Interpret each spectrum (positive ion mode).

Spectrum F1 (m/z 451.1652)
m/z 57.071   7 C4H9+ | 59.061   100 C2H7N2+ | 73.029   3 | 74.097   3 | 82.990   3 | 83.050   25 C5H7O+ | 88.113   12 C5H14N+ | 89.060   7 | 91.930   18 | 99.045   5 C5H7O2+ | 105.858   3 | 117.010   5 C3H2FN2O2+ | 118.122   3 | 147.021   5 | 147.117   4 C11H15+ | 155.071   3 | 165.032   17 | 175.016   20 | 229.003   4 | 246.220   3 | 263.018   4 | 275.070   4 | 321.030   54 | 322.029   5 | 331.131   20 | 377.093   97 C14H11F2N8O3+ | 378.093   22 | 379.103   6 | 391.164   6 C16H20FN8O3+ | 395.102   19 C14H13F2N8O4+ | 402.470   4 | 433.155   39 C18H19F2N8O3+ | 434.158   18 | 435.166   7.
Assignment: Formula only (level 4): ion C18H21F2N8O4+; adduct uncertain. Observed at 146 s.

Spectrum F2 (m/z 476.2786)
m/z 55.055   6 C4H7+ | 57.034   5 C3H5O+ | 59.061   68 | 67.055   18 C5H7+ | 69.071   13 C5H9+ | 79.055   15 C6H7+ | 81.071   29 C6H9+ | 86.097   42 | 88.113   23 C5H14N+ | 89.060   17 C4H9O2+ | 91.055   6 C7H7+ | 91.930   4 | 93.070   17 C7H9+ | 95.086   21 C7H11+ | 97.066   5 C6H9O+ | 102.128   25 C6H16N+ | 107.086   8 C8H11+ | 109.102   7 C8H13+ | 119.086   5 C9H11+ | 121.102   18 C9H13+ | 125.001   9 | 129.055   17 C6H9O3+ | 131.086   14 C10H11+ | 133.086   5 C6H13O3+ | 135.117   5 C10H15+ | 159.117   4 | 163.015   20 C5H8O4P+ | 220.060   4 C4H15NO7P+ | 243.212   17 C18H27+ | 290.790   3 | 335.258   100 C21H35O3+ | 336.262   15 | 364.915   3 | 417.240   5 C21H38O6P+ | 441.228   3 | 459.282   5.
Assignment: LPE 18:3, C23H42NO7P, [M+H]+; lysophosphatidylethanolamine by its class-specific fragments. Observed at 173 s.

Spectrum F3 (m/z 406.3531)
m/z 57.071   3 C4H9+ | 59.061   2 | 70.066   11 C4H8N+ | 71.086   2 C5H11+ | 72.082   2 C4H10N+ | 83.050   4 C5H7O+ | 84.081   2 C5H10N+ | 86.097   3 C5H12N+ | 88.076   4 C4H10NO+ | 88.113   1 | 89.060   1 | 91.927   1 | 91.933   2 | 102.092   2 | 114.092   1 | 132.102   6 C6H14NO2+ | 146.118   7 C7H16NO2+ | 176.128   1 | 190.144   1 | 212.237   2 | 238.253   1 | 256.264   9 C16H34NO+ | 257.267   1 | 300.290   40 C18H38NO2+ | 301.293   6 | 344.316   17 C20H42NO3+ | 345.320   3 | 351.041   2 | 376.260   1 | 388.341   1 | 390.278   1 | 406.354   100 C22H48NO5+ precursor.
Assignment: Composition C22H48NO5+; not identified further. Observed at 128 s.

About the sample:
Sample origin: Homo sapiens
Mass spectrometer: Q-Exactive
Preparation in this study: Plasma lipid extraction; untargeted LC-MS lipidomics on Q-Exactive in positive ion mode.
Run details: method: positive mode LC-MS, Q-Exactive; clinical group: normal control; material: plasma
Study: Systematic analyses of early-stage lung cancer by scRNA-seq and lipidomic reveals aberrant lipid metabolism as detection biomarkers
Accession: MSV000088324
